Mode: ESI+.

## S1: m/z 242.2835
57.070 44 C4H9+ | 66.007 2 | 71.086 39 C5H11+ | 74.931 3 | 84.960 4 | 85.101 19 C6H13+ | 124.152 2 | 129.044 2 | 208.883 3 | 242.285 100 C16H36N+ (precursor)
Interpretation: Ion formula C16H36N+; adduct and structure open. Likely class: Organonitrogen compounds. Elutes at 6.5 min.

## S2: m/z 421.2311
62.936 4 | 141.089 6 C6H14NaO2+ | 146.982 61 C2H5NaO4P+ | 221.056 12 C6H15NaO5P+ | 238.990 6 | 321.145 40 C12H27NaO6P+ | 421.233 100 C18H39NaO7P+ (precursor)
Interpretation: Ion C18H39NaO7P+, likely [M+Na]+ of C18H39O7P; structure open. Likely class: Organic phosphoric acids and derivatives. Elutes at 6.5 min.
Ranked candidates for C18H39O7P [M+Na]+: Tri(butoxyethyl)phosphate, CCCCOCCOP(=O)(OCCOCCCC)OCCOCCCC 17%; something else 83%

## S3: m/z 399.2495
55.055 30 C4H7+ | 57.070 86 C4H9+ (*CCCC) | 83.086 36 C6H11+ | 98.984 23 H4O4P+ | 101.096 48 C6H13O+ (*CCOCCCC) | 143.010 9 C2H8O5P+ | 199.073 100 C6H16O5P+ | 299.161 34 C12H28O6P+ (*OP(=O)(OCCOCCCC)OCCOCCCC) | 380.318 5 | 383.264 4
Interpretation: Best structure, with high confidence: Tri(butoxyethyl)phosphate, CCCCOCCOP(=O)(OCCOCCCC)OCCOCCCC (C18H39O7P, [M+H]+). Likely class: Organic phosphoric acids and derivatives. Elutes at 6.6 min.
Ranked candidates for C18H39O7P [M+H]+: Tri(butoxyethyl)phosphate, CCCCOCCOP(=O)(OCCOCCCC)OCCOCCCC 97%; something else 3%

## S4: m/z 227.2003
57.070 11 C4H9+ | 69.070 2 C5H9+ | 71.086 4 C5H11+ | 73.029 2 C3H5O2+ | 83.086 3 C6H11+ | 85.101 2 C6H13+ | 90.976 8 | 95.086 4 C7H11+ | 185.905 2 | 227.201 100 C14H27O2+ (precursor)
Interpretation: Ion formula C14H27O2+; adduct and structure open. Likely class: Fatty Acyls. Elutes at 6.8 min.

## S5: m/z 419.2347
57.070 16 C4H9+ | 251.048 100 C12H12O4P+ | 307.111 50 C16H20O4P+ | 349.170 8 | 363.172 48 C20H28O4P+
Interpretation: Ion formula C24H36O4P+; adduct and structure open. Likely class: Organic phosphoric acids and derivatives. May be an in-source fragment. Elutes at 7.8 min.

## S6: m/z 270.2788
57.070 16 C4H9+ | 71.086 21 C5H11+ | 134.938 3 | 158.154 28 C9H20NO+ | 165.089 3 | 270.280 100 C17H36NO+ (precursor)
Interpretation: Ion C17H36NO+, likely [M+H]+ of C17H35NO; structure open. Elutes at 7.9 min.
Ranked candidates for C17H35NO [M+H]+: N,N-bis(2-ethylhexyl)formamide, CCCCC(CC)CN(C=O)CC(CC)CCCC 28%; N,N-dioctylformamide, CCCCCCCCN(C=O)CCCCCCCC 6%; N-octylnonanamide, CCCCCCCCNC(=O)CCCCCCCC 4%; something else 62%

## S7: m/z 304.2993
58.080 4 | 76.920 4 | 80.050 25 C5H6N+ | 90.977 7 | 97.877 4 | 164.084 4 | 304.299 100 C21H38N+ (precursor)
Interpretation: Ion formula C21H38N+; adduct and structure open. Likely class: Pyridines and derivatives. Elutes at 8.0 min.

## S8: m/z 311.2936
57.070 12 C4H9+ | 71.086 7 C5H11+ | 85.101 3 C6H13+ | 95.085 5 C7H11+ | 109.101 3 C8H13+ | 213.046 3 | 311.294 100 C20H39O2+ (precursor)
Interpretation: Ion formula probably C20H39O2+. Elutes at 8.8 min.
Ranked candidates for C20H40O3 [M+H-H2O]+: Glycol stearate, CCCCCCCCCCCCCCCCCC(=O)OCCO 20%; something else 80%

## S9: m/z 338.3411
57.070 45 C4H9+ | 69.070 63 C5H9+ | 81.070 41 C6H9+ | 83.086 67 C6H11+ | 95.086 45 C7H11+ | 97.101 73 C7H13+ | 135.117 35 C10H15+ | 303.304 40 C22H39+ | 321.315 39 C22H41O+ | 338.342 100 C22H44NO+ (precursor)
Interpretation: [M+H]+ of FA 22:1 amide, C22H43NO; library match, given at the level the spectrum supports. The chain is known only by its carbons and double bonds. Compound class: fatty acid amide. Elutes at 9.0 min.

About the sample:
Acquired on: Q Exactive
Run type: blank
Method: C18 RP-UHPLC Q Exactive positive
Study: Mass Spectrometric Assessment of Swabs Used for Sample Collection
